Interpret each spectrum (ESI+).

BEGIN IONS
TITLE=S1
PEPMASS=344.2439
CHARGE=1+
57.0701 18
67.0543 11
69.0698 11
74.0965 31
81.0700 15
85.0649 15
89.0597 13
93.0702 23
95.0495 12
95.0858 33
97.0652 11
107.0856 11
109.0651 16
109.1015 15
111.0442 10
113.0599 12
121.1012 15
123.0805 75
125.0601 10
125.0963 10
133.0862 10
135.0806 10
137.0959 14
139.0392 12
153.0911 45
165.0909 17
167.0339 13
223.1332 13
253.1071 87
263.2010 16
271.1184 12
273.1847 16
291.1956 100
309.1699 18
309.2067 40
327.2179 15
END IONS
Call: Composition C18H34NO5+; not identified further. (p = 1.00). tR 6.0 min.
Assigned peaks: 57.0701: C4H9+ | 67.0543: C5H7+ | 69.0698: C5H9+ | 81.0700: C6H9+ | 85.0649: C5H9O+ | 93.0702: C7H9+ | 95.0495: C6H7O+ | 95.0858: C7H11+ | 97.0652: C6H9O+ | 107.0856: C8H11+ | 109.0651: C7H9O+ | 109.1015: C8H13+ | 111.0442: C6H7O2+ | 113.0599: C6H9O2+ | 121.1012: C9H13+ | 123.0805: C8H11O+ | 125.0601: C7H9O2+ | 125.0963: C8H13O+ | 135.0806: C9H11O+ | 137.0959: C9H13O+ | 139.0392: C7H7O3+ | 153.0911: C9H13O2+ | 165.0909: C10H13O2+ | 167.0339: C8H7O4+ | 263.2010: C17H27O2+ loss of CH7NO3 | 273.1847: C18H25O2+ loss of H9NO3 | 291.1956: C18H27O3+ loss of 2 H2O + NH3 | 309.2067: C18H29O4+ loss of H2O + NH3 | 327.2179: C18H31O5+ loss of NH3

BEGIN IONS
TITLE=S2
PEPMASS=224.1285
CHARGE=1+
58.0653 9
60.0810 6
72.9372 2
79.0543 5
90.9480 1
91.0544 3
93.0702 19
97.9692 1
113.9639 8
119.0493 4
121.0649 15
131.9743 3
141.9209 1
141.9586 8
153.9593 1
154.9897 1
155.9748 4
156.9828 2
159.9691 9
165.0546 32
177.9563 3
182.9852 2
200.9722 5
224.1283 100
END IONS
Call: Composition C12H18NO3+; not identified further. (p = 1.00). tR 6.0 min.
Assigned peaks: 58.0653: C3H8N+ | 60.0810: C3H10N+ | 79.0543: C6H7+ | 91.0544: C7H7+ | 93.0702: C7H9+ | 119.0493: C8H7O+ | 121.0649: C8H9O+ | 165.0546: C9H9O3+ loss of C3H9N | 224.1283: C12H18NO3+ precursor

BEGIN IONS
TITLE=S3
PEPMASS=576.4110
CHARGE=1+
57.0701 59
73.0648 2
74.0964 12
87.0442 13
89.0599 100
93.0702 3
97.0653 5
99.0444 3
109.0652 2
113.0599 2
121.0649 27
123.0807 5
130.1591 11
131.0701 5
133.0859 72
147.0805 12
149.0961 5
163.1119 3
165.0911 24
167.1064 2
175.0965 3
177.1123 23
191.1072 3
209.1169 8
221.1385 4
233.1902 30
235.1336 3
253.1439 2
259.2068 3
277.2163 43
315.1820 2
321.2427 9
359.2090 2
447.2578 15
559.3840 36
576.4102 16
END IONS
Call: Composition C30H58NO9+; not identified further. (p = 1.00). tR 6.0 min.
Assigned peaks: 57.0701: C4H9+ | 87.0442: C4H7O2+ | 89.0599: C4H9O2+ | 97.0653: C6H9O+ | 121.0649: C8H9O+ | 123.0807: C8H11O+ | 131.0701: C6H11O3+ | 133.0859: C6H13O3+ | 147.0805: C10H11O+ | 149.0961: C10H13O+ | 165.0911: C10H13O2+ | 177.1123: C8H17O4+ | 209.1169: C12H17O3+ | 221.1385: C10H21O5+ | 233.1902: C16H25O+ | 277.2163: C18H29O2+ | 447.2578: C22H39O9+ | 559.3840: C30H55O9+ loss of NH3 | 576.4102: C30H58NO9+ precursor

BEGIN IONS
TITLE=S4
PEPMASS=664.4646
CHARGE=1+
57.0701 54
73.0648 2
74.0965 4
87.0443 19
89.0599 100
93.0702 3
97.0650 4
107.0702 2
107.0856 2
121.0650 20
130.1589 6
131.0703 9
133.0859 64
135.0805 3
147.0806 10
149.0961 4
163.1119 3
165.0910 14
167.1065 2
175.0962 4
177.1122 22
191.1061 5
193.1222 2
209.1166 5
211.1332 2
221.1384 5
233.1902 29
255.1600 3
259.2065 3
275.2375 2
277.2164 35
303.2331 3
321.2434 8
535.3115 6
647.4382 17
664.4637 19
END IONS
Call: Composition C34H66NO11+; not identified further. (p = 1.00). tR 6.0 min.
Assigned peaks: 57.0701: C4H9+ | 87.0443: C4H7O2+ | 89.0599: C4H9O2+ | 121.0650: C8H9O+ | 131.0703: C6H11O3+ | 133.0859: C6H13O3+ | 147.0806: C10H11O+ | 149.0961: C10H13O+ | 165.0910: C10H13O2+ | 175.0962: C8H15O4+ | 177.1122: C8H17O4+ | 191.1061: C12H15O2+ | 209.1166: C12H17O3+ | 221.1384: C10H21O5+ | 233.1902: C16H25O+ | 277.2164: C18H29O2+ | 321.2434: C20H33O3+ | 535.3115: C26H47O11+ | 647.4382: C34H63O11+ loss of NH3 | 664.4637: C34H66NO11+ precursor

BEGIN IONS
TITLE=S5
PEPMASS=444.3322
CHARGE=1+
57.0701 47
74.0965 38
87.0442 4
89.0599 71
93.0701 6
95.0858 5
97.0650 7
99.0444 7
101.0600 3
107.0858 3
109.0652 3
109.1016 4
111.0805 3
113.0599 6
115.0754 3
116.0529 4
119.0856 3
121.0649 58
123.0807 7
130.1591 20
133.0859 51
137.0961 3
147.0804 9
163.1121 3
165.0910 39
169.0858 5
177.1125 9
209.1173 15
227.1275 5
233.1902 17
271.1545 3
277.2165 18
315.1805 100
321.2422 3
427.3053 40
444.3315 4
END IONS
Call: Composition C24H46NO6+; not identified further. Class: Benzene and substituted derivatives. (p = 1.00). tR 6.0 min.
Assigned peaks: 57.0701: C4H9+ | 87.0442: C4H7O2+ | 93.0701: C7H9+ | 95.0858: C7H11+ | 97.0650: C6H9O+ | 99.0444: C5H7O2+ | 113.0599: C6H9O2+ | 121.0649: C8H9O+ | 123.0807: C8H11O+ | 147.0804: C10H11O+ | 165.0910: C10H13O2+ | 169.0858: C9H13O3+ | 209.1173: C12H17O3+ | 227.1275: C12H19O4+ | 233.1902: C16H25O+ | 315.1805: C16H27O6+ | 427.3053: C24H43O6+ loss of NH3 | 444.3315: C24H46NO6+ precursor

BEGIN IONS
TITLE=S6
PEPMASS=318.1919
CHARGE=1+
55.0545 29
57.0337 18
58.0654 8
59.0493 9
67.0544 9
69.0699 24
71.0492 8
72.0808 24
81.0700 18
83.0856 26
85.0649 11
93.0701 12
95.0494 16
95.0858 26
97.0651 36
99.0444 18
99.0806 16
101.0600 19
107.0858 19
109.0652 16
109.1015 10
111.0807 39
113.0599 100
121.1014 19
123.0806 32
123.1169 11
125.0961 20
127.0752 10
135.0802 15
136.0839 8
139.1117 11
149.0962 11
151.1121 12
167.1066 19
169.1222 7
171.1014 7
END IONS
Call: Composition C15H28NO6+; not identified further. (p = 0.99). tR 6.1 min.
Assigned peaks: 55.0545: C4H7+ | 57.0337: C3H5O+ | 59.0493: C3H7O+ | 67.0544: C5H7+ | 69.0699: C5H9+ | 71.0492: C4H7O+ | 81.0700: C6H9+ | 83.0856: C6H11+ | 85.0649: C5H9O+ | 93.0701: C7H9+ | 95.0494: C6H7O+ | 95.0858: C7H11+ | 97.0651: C6H9O+ | 99.0444: C5H7O2+ | 99.0806: C6H11O+ | 101.0600: C5H9O2+ | 107.0858: C8H11+ | 109.0652: C7H9O+ | 109.1015: C8H13+ | 111.0807: C7H11O+ | 113.0599: C6H9O2+ | 121.1014: C9H13+ | 123.0806: C8H11O+ | 123.1169: C9H15+ | 125.0961: C8H13O+ | 127.0752: C7H11O2+ | 135.0802: C9H11O+ | 139.1117: C9H15O+ | 149.0962: C10H13O+ | 151.1121: C10H15O+ | 167.1066: C10H15O2+ | 169.1222: C10H17O2+ | 171.1014: C9H15O3+

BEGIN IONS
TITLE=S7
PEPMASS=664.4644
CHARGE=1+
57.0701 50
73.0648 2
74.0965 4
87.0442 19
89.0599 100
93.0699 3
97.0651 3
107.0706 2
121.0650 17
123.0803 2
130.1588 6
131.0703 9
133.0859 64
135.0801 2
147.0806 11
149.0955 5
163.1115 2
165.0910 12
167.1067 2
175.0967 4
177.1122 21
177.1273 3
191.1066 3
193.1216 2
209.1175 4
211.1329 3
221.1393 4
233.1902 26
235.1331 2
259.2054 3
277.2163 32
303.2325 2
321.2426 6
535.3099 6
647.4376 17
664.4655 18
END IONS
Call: Composition C34H66NO11+; not identified further. (p = 1.00). tR 6.1 min.
Assigned peaks: 57.0701: C4H9+ | 87.0442: C4H7O2+ | 89.0599: C4H9O2+ | 121.0650: C8H9O+ | 131.0703: C6H11O3+ | 133.0859: C6H13O3+ | 147.0806: C10H11O+ | 149.0955: C10H13O+ | 165.0910: C10H13O2+ | 175.0967: C8H15O4+ | 177.1122: C8H17O4+ | 221.1393: C10H21O5+ | 233.1902: C16H25O+ | 277.2163: C18H29O2+ | 321.2426: C20H33O3+ | 535.3099: C26H47O11+ | 647.4376: C34H63O11+ loss of NH3 | 664.4655: C34H66NO11+ precursor

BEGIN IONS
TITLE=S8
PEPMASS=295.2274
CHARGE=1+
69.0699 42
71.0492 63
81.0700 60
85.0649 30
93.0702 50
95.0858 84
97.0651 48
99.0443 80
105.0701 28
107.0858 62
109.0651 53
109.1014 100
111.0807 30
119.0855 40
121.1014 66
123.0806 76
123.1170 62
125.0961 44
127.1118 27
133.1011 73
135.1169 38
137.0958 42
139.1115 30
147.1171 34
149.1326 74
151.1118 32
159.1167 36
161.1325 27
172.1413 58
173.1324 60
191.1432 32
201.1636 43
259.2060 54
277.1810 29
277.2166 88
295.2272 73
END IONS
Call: Composition C18H31O3+; not identified further. (p = 1.00). tR 6.1 min.
Assigned peaks: 69.0699: C5H9+ | 71.0492: C4H7O+ | 81.0700: C6H9+ | 85.0649: C5H9O+ | 93.0702: C7H9+ | 95.0858: C7H11+ | 97.0651: C6H9O+ | 99.0443: C5H7O2+ | 105.0701: C8H9+ | 107.0858: C8H11+ | 109.0651: C7H9O+ | 109.1014: C8H13+ | 111.0807: C7H11O+ | 119.0855: C9H11+ | 121.1014: C9H13+ | 123.0806: C8H11O+ | 123.1170: C9H15+ | 125.0961: C8H13O+ | 127.1118: C8H15O+ | 133.1011: C10H13+ | 135.1169: C10H15+ | 137.0958: C9H13O+ | 139.1115: C9H15O+ | 147.1171: C11H15+ | 149.1326: C11H17+ | 151.1118: C10H15O+ | 159.1167: C12H15+ | 161.1325: C12H17+ | 191.1432: C13H19O+ | 201.1636: C15H21+ loss of C3H10O3 | 259.2060: C18H27O+ loss of 2 H2O | 277.2166: C18H29O2+ loss of H2O | 295.2272: C18H31O3+ precursor

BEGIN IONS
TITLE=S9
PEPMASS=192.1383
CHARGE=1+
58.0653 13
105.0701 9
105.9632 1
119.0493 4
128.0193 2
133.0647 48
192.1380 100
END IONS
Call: Composition C12H18NO+; not identified further. (p = 0.91). tR 6.1 min.
Chance of each structure for C12H18NO [M]+: (4-acetylphenyl)methyl-trimethylazanium, CC(=O)c1ccc(C[N+](C)(C)C)cc1 0.30 | none of these 0.70
Assigned peaks: 58.0653: C3H8N+ | 105.0701: C8H9+ loss of C4H9NO | 119.0493: C8H7O+ loss of C4H11N | 133.0647: C9H9O+ loss of C3H9N | 192.1380: C12H18NO+ precursor

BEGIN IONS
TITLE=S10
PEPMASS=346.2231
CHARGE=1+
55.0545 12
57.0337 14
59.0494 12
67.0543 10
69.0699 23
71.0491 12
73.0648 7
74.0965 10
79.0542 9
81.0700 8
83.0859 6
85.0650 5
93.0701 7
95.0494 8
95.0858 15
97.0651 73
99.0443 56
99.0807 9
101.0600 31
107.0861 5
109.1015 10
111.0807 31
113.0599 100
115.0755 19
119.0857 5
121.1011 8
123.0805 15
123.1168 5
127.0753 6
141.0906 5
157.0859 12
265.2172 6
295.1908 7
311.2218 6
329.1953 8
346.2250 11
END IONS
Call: Composition C17H32NO6+; not identified further. (p = 0.95). tR 6.1 min.
Assigned peaks: 55.0545: C4H7+ | 57.0337: C3H5O+ | 59.0494: C3H7O+ | 67.0543: C5H7+ | 69.0699: C5H9+ | 71.0491: C4H7O+ | 73.0648: C4H9O+ | 79.0542: C6H7+ | 81.0700: C6H9+ | 83.0859: C6H11+ | 85.0650: C5H9O+ | 93.0701: C7H9+ | 95.0494: C6H7O+ | 95.0858: C7H11+ | 97.0651: C6H9O+ | 99.0443: C5H7O2+ | 99.0807: C6H11O+ | 101.0600: C5H9O2+ | 107.0861: C8H11+ | 109.1015: C8H13+ | 111.0807: C7H11O+ | 113.0599: C6H9O2+ | 115.0755: C6H11O2+ | 119.0857: C9H11+ | 121.1011: C9H13+ | 123.0805: C8H11O+ | 123.1168: C9H15+ | 127.0753: C7H11O2+ | 141.0906: C8H13O2+ | 157.0859: C8H13O3+ | 329.1953: C17H29O6+ loss of NH3 | 346.2250: C17H32NO6+ precursor

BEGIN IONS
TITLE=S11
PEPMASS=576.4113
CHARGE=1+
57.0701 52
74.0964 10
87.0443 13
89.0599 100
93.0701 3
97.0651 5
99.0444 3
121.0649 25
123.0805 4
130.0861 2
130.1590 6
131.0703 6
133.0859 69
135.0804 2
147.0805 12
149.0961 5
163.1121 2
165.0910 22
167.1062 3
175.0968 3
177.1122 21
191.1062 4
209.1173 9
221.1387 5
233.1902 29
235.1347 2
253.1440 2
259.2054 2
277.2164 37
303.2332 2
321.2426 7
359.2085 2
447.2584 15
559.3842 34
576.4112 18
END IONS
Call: Composition C30H58NO9+; not identified further. (p = 1.00). tR 6.1 min.
Assigned peaks: 57.0701: C4H9+ | 87.0443: C4H7O2+ | 89.0599: C4H9O2+ | 97.0651: C6H9O+ | 121.0649: C8H9O+ | 131.0703: C6H11O3+ | 133.0859: C6H13O3+ | 147.0805: C10H11O+ | 149.0961: C10H13O+ | 165.0910: C10H13O2+ | 177.1122: C8H17O4+ | 191.1062: C12H15O2+ | 209.1173: C12H17O3+ | 221.1387: C10H21O5+ | 233.1902: C16H25O+ | 277.2164: C18H29O2+ | 447.2584: C22H39O9+ | 559.3842: C30H55O9+ loss of NH3 | 576.4112: C30H58NO9+ precursor

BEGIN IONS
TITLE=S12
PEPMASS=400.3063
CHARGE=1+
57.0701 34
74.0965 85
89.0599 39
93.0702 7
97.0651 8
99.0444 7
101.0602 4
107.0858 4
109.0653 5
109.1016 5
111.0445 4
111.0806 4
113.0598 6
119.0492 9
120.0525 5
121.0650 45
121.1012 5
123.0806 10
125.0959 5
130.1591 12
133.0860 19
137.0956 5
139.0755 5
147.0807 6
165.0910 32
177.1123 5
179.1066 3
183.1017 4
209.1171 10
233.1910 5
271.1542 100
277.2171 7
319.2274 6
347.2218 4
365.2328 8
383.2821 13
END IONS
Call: Composition C22H42NO5+; not identified further. (p = 1.00). tR 6.0 min.
Assigned peaks: 57.0701: C4H9+ | 93.0702: C7H9+ | 97.0651: C6H9O+ | 99.0444: C5H7O2+ | 109.0653: C7H9O+ | 109.1016: C8H13+ | 111.0445: C6H7O2+ | 111.0806: C7H11O+ | 113.0598: C6H9O2+ | 119.0492: C8H7O+ | 121.0650: C8H9O+ | 121.1012: C9H13+ | 123.0806: C8H11O+ | 125.0959: C8H13O+ | 137.0956: C9H13O+ | 139.0755: C8H11O2+ | 147.0807: C10H11O+ | 165.0910: C10H13O2+ | 209.1171: C12H17O3+ | 271.1542: C14H23O5+ | 319.2274: C20H31O3+ loss of C2H11NO2 | 383.2821: C22H39O5+ loss of NH3

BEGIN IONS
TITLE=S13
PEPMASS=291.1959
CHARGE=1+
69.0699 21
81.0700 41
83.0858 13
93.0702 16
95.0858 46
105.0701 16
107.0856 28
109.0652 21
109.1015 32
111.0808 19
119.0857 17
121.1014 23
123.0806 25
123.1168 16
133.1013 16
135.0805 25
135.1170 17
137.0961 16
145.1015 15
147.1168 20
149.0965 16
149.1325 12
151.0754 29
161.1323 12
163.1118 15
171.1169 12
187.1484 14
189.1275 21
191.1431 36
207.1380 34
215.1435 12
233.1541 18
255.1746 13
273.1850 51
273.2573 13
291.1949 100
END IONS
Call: Composition C18H27O3+; not identified further. (p = 0.99). tR 6.0 min.
Assigned peaks: 69.0699: C5H9+ | 81.0700: C6H9+ | 83.0858: C6H11+ | 93.0702: C7H9+ | 95.0858: C7H11+ | 105.0701: C8H9+ | 107.0856: C8H11+ | 109.0652: C7H9O+ | 109.1015: C8H13+ | 111.0808: C7H11O+ | 119.0857: C9H11+ | 121.1014: C9H13+ | 123.0806: C8H11O+ | 123.1168: C9H15+ | 133.1013: C10H13+ | 135.0805: C9H11O+ | 135.1170: C10H15+ | 137.0961: C9H13O+ | 145.1015: C11H13+ | 147.1168: C11H15+ | 149.0965: C10H13O+ | 149.1325: C11H17+ | 151.0754: C9H11O2+ | 161.1323: C12H17+ | 163.1118: C11H15O+ | 171.1169: C13H15+ | 187.1484: C14H19+ | 189.1275: C13H17O+ | 191.1431: C13H19O+ | 207.1380: C13H19O2+ loss of C5H8O | 215.1435: C15H19O+ loss of C3H8O2 | 233.1541: C15H21O2+ loss of C3H6O | 255.1746: C18H23O+ loss of 2 H2O | 273.1850: C18H25O2+ loss of H2O | 291.1949: C18H27O3+ precursor

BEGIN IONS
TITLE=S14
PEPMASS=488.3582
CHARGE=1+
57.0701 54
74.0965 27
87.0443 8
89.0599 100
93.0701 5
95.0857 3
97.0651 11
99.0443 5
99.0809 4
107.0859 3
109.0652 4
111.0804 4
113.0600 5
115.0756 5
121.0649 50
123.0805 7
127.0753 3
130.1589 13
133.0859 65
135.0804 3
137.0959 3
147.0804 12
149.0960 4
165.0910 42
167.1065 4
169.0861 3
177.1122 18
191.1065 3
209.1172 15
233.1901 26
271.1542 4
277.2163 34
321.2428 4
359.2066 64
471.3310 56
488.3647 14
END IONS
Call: Composition C26H50NO7+; not identified further. Class: Benzene and substituted derivatives. (p = 1.00). tR 6.0 min.
Assigned peaks: 57.0701: C4H9+ | 87.0443: C4H7O2+ | 93.0701: C7H9+ | 97.0651: C6H9O+ | 99.0443: C5H7O2+ | 113.0600: C6H9O2+ | 115.0756: C6H11O2+ | 121.0649: C8H9O+ | 123.0805: C8H11O+ | 147.0804: C10H11O+ | 149.0960: C10H13O+ | 165.0910: C10H13O2+ | 167.1065: C10H15O2+ | 209.1172: C12H17O3+ | 233.1901: C16H25O+ | 271.1542: C14H23O5+ | 359.2066: C18H31O7+ | 471.3310: C26H47O7+ loss of NH3

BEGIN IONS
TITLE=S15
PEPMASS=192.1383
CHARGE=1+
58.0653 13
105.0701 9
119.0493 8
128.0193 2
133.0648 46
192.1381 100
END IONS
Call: Composition C12H18NO+; not identified further. (p = 0.91). tR 6.0 min.
Chance of each structure for C12H18NO [M]+: (4-acetylphenyl)methyl-trimethylazanium, CC(=O)c1ccc(C[N+](C)(C)C)cc1 0.30 | none of these 0.70
Assigned peaks: 58.0653: C3H8N+ | 105.0701: C8H9+ loss of C4H9NO | 119.0493: C8H7O+ loss of C4H11N | 133.0648: C9H9O+ loss of C3H9N | 192.1381: C12H18NO+ precursor

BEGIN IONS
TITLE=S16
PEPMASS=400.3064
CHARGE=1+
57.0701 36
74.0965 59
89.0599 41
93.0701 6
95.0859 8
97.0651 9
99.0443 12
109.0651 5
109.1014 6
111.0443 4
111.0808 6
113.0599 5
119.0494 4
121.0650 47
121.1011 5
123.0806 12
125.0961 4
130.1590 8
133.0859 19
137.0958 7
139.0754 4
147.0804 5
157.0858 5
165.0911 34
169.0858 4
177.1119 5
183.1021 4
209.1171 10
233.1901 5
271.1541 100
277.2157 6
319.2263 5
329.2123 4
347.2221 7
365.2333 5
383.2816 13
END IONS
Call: Composition C22H42NO5+; not identified further. Class: Benzene and substituted derivatives. (p = 1.00). tR 6.1 min.
Assigned peaks: 57.0701: C4H9+ | 93.0701: C7H9+ | 95.0859: C7H11+ | 97.0651: C6H9O+ | 99.0443: C5H7O2+ | 109.0651: C7H9O+ | 109.1014: C8H13+ | 111.0443: C6H7O2+ | 111.0808: C7H11O+ | 113.0599: C6H9O2+ | 121.0650: C8H9O+ | 121.1011: C9H13+ | 123.0806: C8H11O+ | 137.0958: C9H13O+ | 139.0754: C8H11O2+ | 147.0804: C10H11O+ | 157.0858: C8H13O3+ | 165.0911: C10H13O2+ | 169.0858: C9H13O3+ | 209.1171: C12H17O3+ | 271.1541: C14H23O5+ | 319.2263: C20H31O3+ loss of C2H11NO2 | 383.2816: C22H39O5+ loss of NH3

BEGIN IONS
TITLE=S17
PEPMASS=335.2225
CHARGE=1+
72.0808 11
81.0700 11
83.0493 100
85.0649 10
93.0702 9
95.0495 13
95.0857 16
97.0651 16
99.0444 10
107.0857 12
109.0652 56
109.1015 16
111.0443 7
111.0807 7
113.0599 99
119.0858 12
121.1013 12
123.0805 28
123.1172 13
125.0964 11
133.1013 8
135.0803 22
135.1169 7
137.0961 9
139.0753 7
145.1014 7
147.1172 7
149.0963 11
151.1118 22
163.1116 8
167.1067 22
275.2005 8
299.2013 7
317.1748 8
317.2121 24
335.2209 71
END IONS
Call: Composition C20H31O4+; not identified further. (p = 0.99). tR 6.0 min.
Assigned peaks: 81.0700: C6H9+ | 83.0493: C5H7O+ | 85.0649: C5H9O+ | 93.0702: C7H9+ | 95.0495: C6H7O+ | 95.0857: C7H11+ | 97.0651: C6H9O+ | 99.0444: C5H7O2+ | 107.0857: C8H11+ | 109.0652: C7H9O+ | 109.1015: C8H13+ | 111.0443: C6H7O2+ | 111.0807: C7H11O+ | 113.0599: C6H9O2+ | 119.0858: C9H11+ | 121.1013: C9H13+ | 123.0805: C8H11O+ | 123.1172: C9H15+ | 125.0964: C8H13O+ | 133.1013: C10H13+ | 135.0803: C9H11O+ | 135.1169: C10H15+ | 137.0961: C9H13O+ | 139.0753: C8H11O2+ | 145.1014: C11H13+ | 147.1172: C11H15+ | 149.0963: C10H13O+ | 151.1118: C10H15O+ | 163.1116: C11H15O+ | 167.1067: C10H15O2+ | 275.2005: C18H27O2+ loss of C2H4O2 | 299.2013: C20H27O2+ loss of 2 H2O | 317.2121: C20H29O3+ loss of H2O | 335.2209: C20H31O4+ precursor

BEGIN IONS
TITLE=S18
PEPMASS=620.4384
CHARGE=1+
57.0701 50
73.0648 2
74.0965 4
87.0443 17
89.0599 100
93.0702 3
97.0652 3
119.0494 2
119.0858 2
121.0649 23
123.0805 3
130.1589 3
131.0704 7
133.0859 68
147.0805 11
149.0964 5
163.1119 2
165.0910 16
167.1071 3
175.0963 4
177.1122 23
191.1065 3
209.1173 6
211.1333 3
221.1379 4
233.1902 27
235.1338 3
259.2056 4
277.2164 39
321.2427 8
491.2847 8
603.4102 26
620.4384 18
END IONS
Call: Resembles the [M+NH4]+ spectrum of Nonoxynol-9 (CCCCCCCCCc1ccc(OCCOCCOCCOCCOCCOCCOCCOCCOCCO)cc1, m/z 634.4525); the precursor differs by -CH2. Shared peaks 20, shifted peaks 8. Formula C32H58O10, [M+NH4]+. Most simply one CH2 fewer (demethylated form or lower homolog), position undetermined. The link is tentative. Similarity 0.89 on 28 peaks. tR 6.0 min.
Assigned peaks: 57.0701: C4H9+ | 87.0443: C4H7O2+ | 89.0599: C4H9O2+ | 93.0702: C7H9+ | 119.0494: C8H7O+ | 119.0858: C9H11+ | 121.0649: C8H9O+ | 131.0704: C6H11O3+ | 133.0859: C6H13O3+ | 147.0805: C10H11O+ | 149.0964: C10H13O+ | 163.1119: C11H15O+ | 165.0910: C10H13O2+ | 175.0963: C8H15O4+ | 177.1122: C8H17O4+ | 191.1065: C12H15O2+ | 209.1173: C12H17O3+ | 211.1333: C12H19O3+ | 221.1379: C10H21O5+ | 233.1902: C16H25O+ | 259.2056: C18H27O+ | 277.2164: C18H29O2+ | 321.2427: C20H33O3+ | 491.2847: C24H43O10+ | 603.4102: C32H59O10+ loss of NH3 | 620.4384: C32H62NO10+ precursor

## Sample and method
Species named by the depositors: Cyanobacteria
Instrument: Q Exactive
Preparation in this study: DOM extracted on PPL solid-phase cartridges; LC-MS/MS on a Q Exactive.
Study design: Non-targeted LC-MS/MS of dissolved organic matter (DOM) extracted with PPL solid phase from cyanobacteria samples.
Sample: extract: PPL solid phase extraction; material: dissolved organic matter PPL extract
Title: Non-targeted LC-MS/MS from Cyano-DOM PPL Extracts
